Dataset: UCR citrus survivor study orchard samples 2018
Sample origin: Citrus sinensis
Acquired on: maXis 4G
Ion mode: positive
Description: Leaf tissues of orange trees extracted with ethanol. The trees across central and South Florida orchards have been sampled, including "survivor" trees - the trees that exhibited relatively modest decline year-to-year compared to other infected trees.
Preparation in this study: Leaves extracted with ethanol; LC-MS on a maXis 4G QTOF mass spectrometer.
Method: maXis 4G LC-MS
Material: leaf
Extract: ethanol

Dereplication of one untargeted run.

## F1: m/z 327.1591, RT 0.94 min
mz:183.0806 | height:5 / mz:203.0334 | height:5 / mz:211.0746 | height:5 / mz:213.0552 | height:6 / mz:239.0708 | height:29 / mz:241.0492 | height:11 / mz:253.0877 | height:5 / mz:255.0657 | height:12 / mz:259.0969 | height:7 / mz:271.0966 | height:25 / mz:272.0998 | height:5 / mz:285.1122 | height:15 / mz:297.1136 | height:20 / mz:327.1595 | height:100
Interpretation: Likely formula C20H22O4 ([M+H]+, ion C20H23O4+). (p = 0.99).
Chance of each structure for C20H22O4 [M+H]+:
Dentatin, C=CC(C)(C)c1c2c(c(OC)c3ccc(=O)oc13)C=CC(C)(C)O2 0.29
C=CC(C)(C)c1c(OC)c2c(c3ccc(=O)oc13)OC(C)(C)C=C2 0.17
other 0.54
Annotated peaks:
327.1595 = C20H23O4+ (precursor)
285.1122 = C17H17O4+ (C3H6 lost)
271.0966 = C16H15O4+ (C4H8 lost)
259.0969 = C15H15O4+ (C5H8 lost)
255.0657 = C15H11O4+ (C5H12 lost)
241.0492 = C14H9O4+ (C6H14 lost)
239.0708 = C15H11O3+ (C5H12O lost)
213.0552 = C13H9O3+
211.0746 = C14H11O2+
203.0334 = C11H7O4+
183.0806 = C13H11O+

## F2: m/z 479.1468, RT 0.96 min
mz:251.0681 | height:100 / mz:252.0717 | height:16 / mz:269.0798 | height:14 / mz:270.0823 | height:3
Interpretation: The ion is C28H24NaO6+. (p = 0.99).
Annotated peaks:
269.0798 = C16H13O4+
251.0681 = C14H12NaO3+

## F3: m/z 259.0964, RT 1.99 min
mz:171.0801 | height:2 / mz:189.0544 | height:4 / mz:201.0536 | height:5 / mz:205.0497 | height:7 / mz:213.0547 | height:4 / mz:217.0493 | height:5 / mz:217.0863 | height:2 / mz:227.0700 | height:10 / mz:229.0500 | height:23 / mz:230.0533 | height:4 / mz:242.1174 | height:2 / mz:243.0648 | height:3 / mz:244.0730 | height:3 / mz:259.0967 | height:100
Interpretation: The ion is C15H15O4+. Class: Coumarins and derivatives. (p = 1.00).
Annotated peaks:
259.0967 = C15H15O4+ (precursor)
244.0730 = C14H12O4+•
243.0648 = C14H11O4+ (CH4 lost)
229.0500 = C13H9O4+ (C2H6 lost)
227.0700 = C14H11O3+ (CH4O lost)
217.0863 = C13H13O3+ (C2H2O lost)
217.0493 = C12H9O4+ (C3H6 lost)
213.0547 = C13H9O3+ (C2H6O lost)
205.0497 = C11H9O4+ (C4H6 lost)
201.0536 = C12H9O3+ (C3H6O lost)
189.0544 = C11H9O3+ (C4H6O lost)
171.0801 = C12H11O+ (C3H4O3 lost)

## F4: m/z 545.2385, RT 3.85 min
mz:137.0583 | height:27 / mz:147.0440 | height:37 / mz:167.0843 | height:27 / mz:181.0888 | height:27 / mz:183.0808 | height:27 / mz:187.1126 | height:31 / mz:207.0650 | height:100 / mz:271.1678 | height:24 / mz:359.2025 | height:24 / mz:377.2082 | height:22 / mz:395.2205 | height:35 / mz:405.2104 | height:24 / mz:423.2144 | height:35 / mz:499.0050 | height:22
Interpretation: Unknown.

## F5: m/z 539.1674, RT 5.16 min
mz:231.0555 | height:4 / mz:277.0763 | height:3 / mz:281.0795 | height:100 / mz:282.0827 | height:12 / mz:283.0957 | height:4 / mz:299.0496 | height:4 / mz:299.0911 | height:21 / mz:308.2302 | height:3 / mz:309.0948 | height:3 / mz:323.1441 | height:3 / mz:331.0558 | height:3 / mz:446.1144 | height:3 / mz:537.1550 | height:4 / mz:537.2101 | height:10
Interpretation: The ion is C30H28NaO8+. (p = 0.99).
Annotated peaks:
299.0911 = C17H15O5+
283.0957 = C17H15O4+
281.0795 = C17H13O4+

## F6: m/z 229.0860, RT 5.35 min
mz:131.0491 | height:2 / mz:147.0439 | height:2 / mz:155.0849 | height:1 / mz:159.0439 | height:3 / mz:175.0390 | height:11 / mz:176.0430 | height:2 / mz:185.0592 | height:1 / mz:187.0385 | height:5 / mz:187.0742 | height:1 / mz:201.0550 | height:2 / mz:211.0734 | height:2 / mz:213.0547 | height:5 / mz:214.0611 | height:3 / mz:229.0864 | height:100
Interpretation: Likely formula C14H12O3 ([M+H]+, ion C14H13O3+). (p = 0.98).
Chance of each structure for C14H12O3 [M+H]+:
Seselin, CC1(C)C=Cc2c(ccc3ccc(=O)oc23)O1 0.19
Xanthyletin, CC1(C)C=Cc2cc3ccc(=O)oc3cc2O1 0.11
other 0.70
Annotated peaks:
229.0864 = C14H13O3+ (precursor)
214.0611 = C13H10O3+•
213.0547 = C13H9O3+ (CH4 lost)
201.0550 = C12H9O3+ (C2H4 lost)
187.0742 = C12H11O2+ (C2H2O lost)
187.0385 = C11H7O3+ (C3H6 lost)
185.0592 = C12H9O2+ (C2H4O lost)
175.0390 = C10H7O3+ (C4H6 lost)
159.0439 = C10H7O2+ (C4H6O lost)
155.0849 = C12H11+ (C2H2O3 lost)
147.0439 = C9H7O2+ (C5H6O lost)
131.0491 = C9H7O+ (C5H6O2 lost)

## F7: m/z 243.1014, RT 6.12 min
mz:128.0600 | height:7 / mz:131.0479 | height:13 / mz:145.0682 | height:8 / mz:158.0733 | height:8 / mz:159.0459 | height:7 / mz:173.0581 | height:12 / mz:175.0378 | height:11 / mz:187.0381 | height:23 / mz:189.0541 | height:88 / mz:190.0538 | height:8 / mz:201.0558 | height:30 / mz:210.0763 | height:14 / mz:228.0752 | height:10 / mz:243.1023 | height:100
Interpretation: The ion is C15H15O3+. (p = 1.00).
Chance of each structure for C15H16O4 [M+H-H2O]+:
Auraptenol, C=C(C)C(O)Cc1c(OC)ccc2ccc(=O)oc12 0.21
Micromarin F, COc1ccc2ccc(=O)oc2c1CC=C(C)CO 0.03
other 0.76
Annotated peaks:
243.1023 = C15H15O3+ (precursor)
189.0541 = C11H9O3+ (C4H6 lost)
187.0381 = C11H7O3+ (C4H8 lost)
175.0378 = C10H7O3+ (C5H8 lost)
